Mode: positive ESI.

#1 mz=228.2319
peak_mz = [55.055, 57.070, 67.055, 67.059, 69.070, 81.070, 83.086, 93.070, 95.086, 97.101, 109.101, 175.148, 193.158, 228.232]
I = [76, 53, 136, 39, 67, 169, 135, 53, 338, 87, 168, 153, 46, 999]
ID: Ion formula C14H30NO+; adduct and structure open. Confidence 0.97. Eluted at 250 s.
Annotated peaks: 55.055 C4H7+; 57.070 C4H9+; 67.055 C5H7+; 69.070 C5H9+; 81.070 C6H9+; 83.086 C6H11+; 93.070 C7H9+; 95.086 C7H11+; 97.101 C7H13+; 109.101 C8H13+; 228.232 C14H30NO+ precursor

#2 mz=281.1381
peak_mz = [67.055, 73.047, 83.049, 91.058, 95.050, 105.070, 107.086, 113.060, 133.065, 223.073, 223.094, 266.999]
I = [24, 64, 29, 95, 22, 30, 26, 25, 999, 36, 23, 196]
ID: Likely formula C15H20O5 ([M+H]+, ion C15H21O5+). Likely class: Benzene and substituted derivatives. Confidence 0.90. Eluted at 322 s.
Annotated peaks: 133.065 C9H9O+

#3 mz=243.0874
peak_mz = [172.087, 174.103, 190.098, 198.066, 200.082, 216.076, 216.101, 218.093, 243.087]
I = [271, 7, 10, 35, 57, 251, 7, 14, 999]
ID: lumichrome, C12H10N4O2, [M+H]+, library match (level 2). SMILES Cc1cc2nc3nc(O)nc(O)c3nc2cc1C. Class: Pteridines and derivatives. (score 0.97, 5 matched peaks). Eluted at 153 s.
Annotated peaks: 172.087 C10H10N3+; 198.066 C11H8N3O+; 200.082 C11H10N3O+; 216.076 C11H10N3O2+; 243.087 C12H11N4O2+ precursor

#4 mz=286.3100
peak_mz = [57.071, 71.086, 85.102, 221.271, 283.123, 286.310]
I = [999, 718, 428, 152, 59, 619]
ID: Ion formula C18H40NO+; adduct and structure open. Confidence 1.00. Eluted at 334 s.
Annotated peaks: 57.071 C4H9+; 71.086 C5H11+; 85.102 C6H13+; 286.310 C18H40NO+ precursor

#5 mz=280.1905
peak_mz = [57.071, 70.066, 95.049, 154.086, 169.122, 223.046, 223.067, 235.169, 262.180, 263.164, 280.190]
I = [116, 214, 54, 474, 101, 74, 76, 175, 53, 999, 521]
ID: Likely formula C16H25NO3 ([M+H]+, ion C16H26NO3+). Confidence 0.75. Eluted at 200 s.
Annotated peaks: 57.071 C4H9+; 70.066 C4H8N+; 95.049 C6H7O+; 154.086 C8H12NO2+; 169.122 C10H17O2+; 235.169 C15H23O2+; 262.180 C16H24NO2+; 263.164 C16H23O3+; 280.190 C16H26NO3+ precursor
Structure candidates for C16H25NO3 [M+H]+, most likely first: 15% CCCCCCCc1cc(O)c(C2CCCN2)c(=O)o1 (in silico); 4% CCCCCCCC1=CC(=O)C2C(=O)NCCCC2O1 (in silico); 81% not listed

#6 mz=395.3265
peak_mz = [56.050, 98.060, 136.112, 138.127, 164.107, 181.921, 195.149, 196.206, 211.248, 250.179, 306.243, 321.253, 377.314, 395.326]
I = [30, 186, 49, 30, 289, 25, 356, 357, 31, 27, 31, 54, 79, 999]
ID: Ion formula C23H43N2O3+; adduct and structure open. Confidence 0.98. Eluted at 268 s.
Annotated peaks: 56.050 C3H6N+; 98.060 C5H8NO+; 136.112 C9H14N+; 138.127 C9H16N+; 164.107 C10H14NO+; 195.149 C11H19N2O+; 196.206 C13H26N+; 306.243 C19H32NO2+; 321.253 C19H33N2O2+; 395.326 C23H43N2O3+ precursor
Structure candidates for C23H42N2O3 [M+H]+, most likely first: 12% CN1C(=O)C2(CC(C)(C)N(O)C(C)(C)C2)OC12CCCCCCCCCCC2 (in silico); 88% not listed

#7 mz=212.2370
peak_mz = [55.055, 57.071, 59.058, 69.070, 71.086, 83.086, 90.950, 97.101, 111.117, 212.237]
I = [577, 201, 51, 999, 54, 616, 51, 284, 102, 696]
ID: Ion formula C14H30N+; adduct and structure open. Confidence 1.00. Eluted at 252 s.
Annotated peaks: 55.055 C4H7+; 57.071 C4H9+; 69.070 C5H9+; 71.086 C5H11+; 83.086 C6H11+; 97.101 C7H13+; 111.117 C8H15+; 212.237 C14H30N+ precursor

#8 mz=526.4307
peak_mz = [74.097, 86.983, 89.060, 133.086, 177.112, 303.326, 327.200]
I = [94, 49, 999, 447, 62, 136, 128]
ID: Likely formula C27H56O8 ([M+NH4]+, ion C27H60NO8+). Likely class: Organooxygen compounds. Confidence 0.96. Eluted at 350 s.
Structure candidates for C27H56O8 [M+NH4]+, most likely first: 19% CCCCCCCCCCCCCOCCOCCOCCOCCOCCOCCOCCO; 10% CCCCCCCCCCCC(C)OCCOCCOCCOCCOCCOCCOCCO (in silico); 71% not listed

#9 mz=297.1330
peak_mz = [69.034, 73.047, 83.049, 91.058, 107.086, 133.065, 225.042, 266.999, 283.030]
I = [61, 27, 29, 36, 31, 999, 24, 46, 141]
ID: Likely formula C15H20O6 ([M+H]+, ion C15H21O6+). Likely class: Benzene and substituted derivatives. Confidence 0.94. Eluted at 289 s.
Annotated peaks: 69.034 C4H5O+; 133.065 C9H9O+

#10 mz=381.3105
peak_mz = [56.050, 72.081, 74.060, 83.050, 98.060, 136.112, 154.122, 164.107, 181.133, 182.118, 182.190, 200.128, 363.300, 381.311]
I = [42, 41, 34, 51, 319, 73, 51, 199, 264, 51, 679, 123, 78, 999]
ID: Likely formula C22H40N2O3 ([M+H]+, ion C22H41N2O3+). Confidence 0.87. Eluted at 259 s.
Annotated peaks: 56.050 C3H6N+; 72.081 C4H10N+; 74.060 C3H8NO+; 83.050 C5H7O+; 98.060 C5H8NO+; 136.112 C9H14N+; 154.122 C9H16NO+; 164.107 C10H14NO+; 181.133 C10H17N2O+; 182.118 C10H16NO2+; 182.190 C12H24N+; 200.128 C10H18NO3+; 363.300 C22H39N2O2+; 381.311 C22H41N2O3+ precursor
Structure candidates for C22H40N2O3 [M+H]+, most likely first: 29% CC1(C)CC2(CC(C)(C)N1O)OC1(CCCCCCCCCCC1)NC2=O; 4% CC1(C)CC2(CC(C)(CO)N1)OC1(CCCCCCCCCCC1)NC2=O (in silico); 67% not listed

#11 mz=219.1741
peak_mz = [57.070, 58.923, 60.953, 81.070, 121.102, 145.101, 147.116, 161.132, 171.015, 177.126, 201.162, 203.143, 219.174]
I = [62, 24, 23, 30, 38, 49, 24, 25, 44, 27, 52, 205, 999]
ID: Ion formula C15H23O+; adduct and structure open. Confidence 0.99. Eluted at 337 s.
Annotated peaks: 57.070 C4H9+; 81.070 C6H9+; 121.102 C9H13+; 145.101 C11H13+; 147.116 C11H15+; 161.132 C12H17+; 203.143 C14H19O+; 219.174 C15H23O+ precursor

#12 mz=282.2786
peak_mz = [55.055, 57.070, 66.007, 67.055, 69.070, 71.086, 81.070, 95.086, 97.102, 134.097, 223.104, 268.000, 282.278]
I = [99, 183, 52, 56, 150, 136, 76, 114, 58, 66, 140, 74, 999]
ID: Ion formula C18H36NO+; adduct and structure open. Confidence 1.00. Eluted at 347 s.
Annotated peaks: 55.055 C4H7+; 57.070 C4H9+; 67.055 C5H7+; 69.070 C5H9+; 71.086 C5H11+; 81.070 C6H9+; 95.086 C7H11+; 97.102 C7H13+; 282.278 C18H36NO+ precursor

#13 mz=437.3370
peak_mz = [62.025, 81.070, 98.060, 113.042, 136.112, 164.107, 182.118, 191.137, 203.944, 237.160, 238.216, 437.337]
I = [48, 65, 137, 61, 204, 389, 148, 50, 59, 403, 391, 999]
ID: Likely formula C25H44N2O4 ([M+H]+, ion C25H45N2O4+). Confidence 0.70. Eluted at 264 s.
Annotated peaks: 81.070 C6H9+; 98.060 C5H8NO+; 136.112 C9H14N+; 164.107 C10H14NO+; 182.118 C10H16NO2+; 237.160 C13H21N2O2+; 238.216 C15H28NO+; 437.337 C25H45N2O4+ precursor

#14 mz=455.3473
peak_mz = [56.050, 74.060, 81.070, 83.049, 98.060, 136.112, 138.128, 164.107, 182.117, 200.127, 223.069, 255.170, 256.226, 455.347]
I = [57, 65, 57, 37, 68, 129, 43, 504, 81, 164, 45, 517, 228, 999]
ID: Ion formula C25H47N2O5+; adduct and structure open. Confidence 0.98. Eluted at 240 s.
Annotated peaks: 56.050 C3H6N+; 74.060 C3H8NO+; 81.070 C6H9+; 83.049 C5H7O+; 98.060 C5H8NO+; 136.112 C9H14N+; 138.128 C9H16N+; 164.107 C10H14NO+; 182.117 C10H16NO2+; 200.127 C10H18NO3+; 255.170 C13H23N2O3+; 256.226 C15H30NO2+; 455.347 C25H47N2O5+ precursor

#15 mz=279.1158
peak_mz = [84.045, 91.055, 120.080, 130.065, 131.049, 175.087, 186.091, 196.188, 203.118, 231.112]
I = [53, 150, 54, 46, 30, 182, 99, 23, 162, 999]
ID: Likely formula C14H18N2O2S ([M+H]+, ion C14H19N2O2S+). Likely class: Carboxylic acids and derivatives. Confidence 1.00. Eluted at 151 s.
Annotated peaks: 84.045 C4H6NO+; 91.055 C7H7+; 120.080 C8H10N+; 130.065 C9H8N+; 175.087 C10H11N2O+; 186.091 C12H12NO+; 203.118 C12H15N2O+; 231.112 C13H15N2O2+
Structure candidates for C14H18N2O2S [M+H]+, most likely first: 21% 3-benzyl-6-(2-methylsulfanylethyl)piperazine-2,5-dione, CSCCC1NC(=O)C(Cc2ccccc2)NC1=O (in silico); 79% not listed

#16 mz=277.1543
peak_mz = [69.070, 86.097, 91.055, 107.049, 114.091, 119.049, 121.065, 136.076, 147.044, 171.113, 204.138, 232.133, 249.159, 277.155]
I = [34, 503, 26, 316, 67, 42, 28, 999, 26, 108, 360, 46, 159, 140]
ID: Putatively Cyclo(Tyr-Leu) (C15H20N2O3, [M+H]+): CC(C)CC1NC(=O)C(Cc2ccc(O)cc2)NC1=O Stereochemistry is not determined. Compound class: Organic acids and derivatives > Carboxylic acids and derivatives. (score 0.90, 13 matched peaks). Eluted at 119 s.
Annotated peaks: 69.070 C5H9+; 86.097 C5H12N+; 91.055 C7H7+; 107.049 C7H7O+; 114.091 C6H12NO+; 119.049 C8H7O+; 121.065 C8H9O+; 136.076 C8H10NO+; 147.044 C9H7O2+; 171.113 C8H15N2O2+; 204.138 C13H18NO+; 232.133 C14H18NO2+; 249.159 C14H21N2O2+; 277.155 C15H21N2O3+ precursor

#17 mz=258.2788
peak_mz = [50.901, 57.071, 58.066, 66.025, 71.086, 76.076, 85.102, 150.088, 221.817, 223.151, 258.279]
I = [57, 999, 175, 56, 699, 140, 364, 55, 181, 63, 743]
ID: Likely formula C16H35NO ([M+H]+, ion C16H36NO+). Confidence 0.94. Eluted at 333 s.
Annotated peaks: 57.071 C4H9+; 58.066 C3H8N+; 71.086 C5H11+; 76.076 C3H10NO+; 85.102 C6H13+; 258.279 C16H36NO+ precursor

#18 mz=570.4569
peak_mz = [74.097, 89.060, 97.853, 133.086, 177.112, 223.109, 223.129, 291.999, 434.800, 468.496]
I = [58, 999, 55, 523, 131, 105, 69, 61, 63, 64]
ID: Likely formula C29H60O9 ([M+NH4]+, ion C29H64NO9+). Likely class: Organooxygen compounds. Confidence 0.92. Eluted at 348 s.
Annotated peaks: 89.060 C4H9O2+; 133.086 C6H13O3+; 177.112 C8H17O4+
Structure candidates for C29H60O9 [M+NH4]+, most likely first: 26% CCCCCCCCCCCC(C)OCCOCCOCCOCCOCCOCCOCCOCCO; 14% CCCCCCCCCCCCCOCCOCCOCCOCCOCCOCCOCCOCCO; 4% CCCCCCCCCCC(CC)OCCOCCOCCOCCOCCOCCOCCOCCO (in silico); 3% CCCCCCC(CCCCCC)OCCOCCOCCOCCOCCOCCOCCOCCO (in silico); 53% not listed

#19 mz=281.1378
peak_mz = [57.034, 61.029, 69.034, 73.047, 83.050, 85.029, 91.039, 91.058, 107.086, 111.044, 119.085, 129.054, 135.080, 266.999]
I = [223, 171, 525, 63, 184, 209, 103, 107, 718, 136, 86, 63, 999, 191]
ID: Ion formula C15H21O5+; adduct and structure open. Confidence 1.00. Eluted at 297 s.
Annotated peaks: 57.034 C3H5O+; 61.029 C2H5O2+; 69.034 C4H5O+; 83.050 C5H7O+; 85.029 C4H5O2+; 91.039 C3H7O3+; 107.086 C8H11+; 111.044 C6H7O2+; 119.085 C9H11+; 129.054 C6H9O3+; 135.080 C9H11O+
Structure candidates for C15H22O6 [M+H-H2O]+, most likely first: 27% Cc1ccc(C2OC(CO)C(O)C(C(O)CO)O2)cc1C; 9% Cc1ccc(C2OCC(O)C(C(O)C(O)CO)O2)cc1C; 7% Cc1ccc(C2OCC(O)C(C(O)C(O)CO)O2)c(C)c1; 57% not listed

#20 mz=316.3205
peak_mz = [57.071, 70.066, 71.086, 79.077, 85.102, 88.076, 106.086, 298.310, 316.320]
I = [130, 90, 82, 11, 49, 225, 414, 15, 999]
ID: Ion formula C19H42NO2+; adduct and structure open. Confidence 1.00. Eluted at 275 s.
Annotated peaks: 57.071 C4H9+; 71.086 C5H11+; 85.102 C6H13+; 316.320 C19H42NO2+ precursor

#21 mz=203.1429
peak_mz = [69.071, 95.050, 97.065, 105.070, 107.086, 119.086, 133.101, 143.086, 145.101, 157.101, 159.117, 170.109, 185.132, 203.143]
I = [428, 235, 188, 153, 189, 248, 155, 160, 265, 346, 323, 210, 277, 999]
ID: Ion formula C14H19O+; adduct and structure open. Confidence 1.00. Eluted at 308 s.
Annotated peaks: 69.071 C5H9+; 95.050 C6H7O+; 97.065 C6H9O+; 105.070 C8H9+; 107.086 C8H11+; 119.086 C9H11+; 133.101 C10H13+; 143.086 C11H11+; 145.101 C11H13+; 157.101 C12H13+; 159.117 C12H15+; 170.109 C13H14+•; 185.132 C14H17+; 203.143 C14H19O+ precursor

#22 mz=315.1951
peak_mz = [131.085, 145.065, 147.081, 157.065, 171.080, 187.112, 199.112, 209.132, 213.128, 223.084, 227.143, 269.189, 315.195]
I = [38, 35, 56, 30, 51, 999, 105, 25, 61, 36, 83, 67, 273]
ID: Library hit: 1,4a-dimethyl-9-oxo-7-propan-2-yl-3,4,10,10a-tetrahydro-2H-phenanthrene-1-carboxylic acid; C20H26O3; [M+H]+; CC(C)c1ccc2c(c1)C(=O)CC1C(C)(C(=O)O)CCCC21C. Belongs to Lipids and lipid-like molecules / Prenol lipids. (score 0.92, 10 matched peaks). Eluted at 322 s.
Annotated peaks: 131.085 C10H11+; 145.065 C10H9O+; 147.081 C10H11O+; 171.080 C12H11O+; 187.112 C13H15O+; 199.112 C14H15O+; 209.132 C16H17+; 213.128 C15H17O+; 227.143 C16H19O+; 315.195 C20H27O3+ precursor

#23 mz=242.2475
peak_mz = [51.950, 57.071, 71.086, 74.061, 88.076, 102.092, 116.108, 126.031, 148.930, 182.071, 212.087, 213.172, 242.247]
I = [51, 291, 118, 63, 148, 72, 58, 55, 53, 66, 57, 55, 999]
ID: Likely formula C15H31NO ([M+H]+, ion C15H32NO+). Confidence 0.95. Eluted at 349 s.
Annotated peaks: 57.071 C4H9+; 71.086 C5H11+; 74.061 C3H8NO+; 88.076 C4H10NO+; 102.092 C5H12NO+; 116.108 C6H14NO+; 242.247 C15H32NO+ precursor
Structure candidates for C15H31NO [M+H]+, most likely first: 29% Pentadecanamide, CCCCCCCCCCCCCCC(N)=O; 5% N-tridecylacetamide, CCCCCCCCCCCCCNC(C)=O; 66% not listed

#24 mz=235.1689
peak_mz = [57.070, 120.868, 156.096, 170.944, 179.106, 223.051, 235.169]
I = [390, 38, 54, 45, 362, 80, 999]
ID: Likely formula C15H22O2 ([M+H]+, ion C15H23O2+). Confidence 0.97. Eluted at 120 s.
Annotated peaks: 57.070 C4H9+; 179.106 C11H15O2+; 235.169 C15H23O2+ precursor
Structure candidates for C15H22O2 [M+H]+, most likely first: 47% 3,5-Ditert-butyl-4-hydroxybenzaldehyde, CC(C)(C)c1cc(C=O)cc(C(C)(C)C)c1O; 4% 3,5-Di-tert-butylsalicylaldehyde, CC(C)(C)c1cc(C=O)c(O)c(C(C)(C)C)c1; 49% not listed

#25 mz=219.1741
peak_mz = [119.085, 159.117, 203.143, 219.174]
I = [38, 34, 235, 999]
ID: Ion formula C15H23O+; adduct and structure open. Confidence 1.00. Eluted at 180 s.
Annotated peaks: 119.085 C9H11+; 159.117 C12H15+; 203.143 C14H19O+; 219.174 C15H23O+ precursor

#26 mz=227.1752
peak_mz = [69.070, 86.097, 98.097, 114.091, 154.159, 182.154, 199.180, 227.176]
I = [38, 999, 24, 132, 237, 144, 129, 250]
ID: Ion formula C12H23N2O2+; adduct and structure open. Likely class: Carboxylic acids and derivatives. Confidence 1.00. Eluted at 167 s.
Annotated peaks: 86.097 C5H12N+; 114.091 C6H12NO+; 154.159 C10H20N+; 182.154 C11H20NO+; 199.180 C11H23N2O+; 227.176 C12H23N2O2+ precursor

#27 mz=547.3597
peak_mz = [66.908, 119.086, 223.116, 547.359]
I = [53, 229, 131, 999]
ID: Likely formula C27H56O8 ([M+K]+, ion C27H56KO8+). Likely class: Organooxygen compounds. Another ion of the same compound would help confirm this. Confidence 0.92. Eluted at 349 s.
Annotated peaks: 119.086 C9H11+; 547.359 C27H56KO8+ precursor

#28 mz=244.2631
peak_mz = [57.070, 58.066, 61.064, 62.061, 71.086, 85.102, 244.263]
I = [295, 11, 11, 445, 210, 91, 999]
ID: Likely formula C15H33NO ([M+H]+, ion C15H34NO+). Confidence 0.99. Eluted at 245 s.
Annotated peaks: 57.070 C4H9+; 62.061 C2H8NO+; 71.086 C5H11+; 85.102 C6H13+; 244.263 C15H34NO+ precursor
Structure candidates for C15H33NO [M+H]+, most likely first: 16% 2-(tridecan-2-ylamino)ethanol, CCCCCCCCCCCC(C)NCCO; 84% not listed

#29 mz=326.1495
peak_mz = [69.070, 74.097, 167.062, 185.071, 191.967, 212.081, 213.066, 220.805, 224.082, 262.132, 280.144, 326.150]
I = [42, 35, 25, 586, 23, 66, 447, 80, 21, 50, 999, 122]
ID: Likely formula C18H19N3O3 ([M+H]+, ion C18H20N3O3+). Confidence 1.00. Eluted at 307 s.
Annotated peaks: 69.070 C5H9+; 185.071 C11H9N2O+; 212.081 C12H10N3O+; 213.066 C12H9N2O2+; 280.144 C17H18N3O+; 326.150 C18H20N3O3+ precursor
Structure candidates for C18H19N3O3 [M+H]+, most likely first: 5% CCC(C)C(NC(=O)c1cc2c(cn1)[nH]c1ccccc12)C(=O)O; 4% CC(C)CC(NC(=O)c1nccc2c1[nH]c1ccccc12)C(=O)O (in silico); 3% CC(C)CC(NC(=O)c1cc2c(cn1)[nH]c1ccccc12)C(=O)O; 88% not listed

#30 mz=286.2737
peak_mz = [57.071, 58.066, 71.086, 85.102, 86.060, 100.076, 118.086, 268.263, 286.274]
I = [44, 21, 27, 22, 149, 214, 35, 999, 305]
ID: Likely formula C17H35NO2 ([M+H]+, ion C17H36NO2+). Confidence 0.90. Eluted at 256 s.
Annotated peaks: 57.071 C4H9+; 86.060 C4H8NO+; 100.076 C5H10NO+; 268.263 C17H34NO+; 286.274 C17H36NO2+ precursor

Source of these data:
Organism: Pseudomonas donghuensis
Mass spectrometer: Q Exactive HF
Strain: SVBP6
Genotype: wild type
Dataset: Pseudomonas donghuensis - fungistatic metabolite - Kinetic profile
Accession: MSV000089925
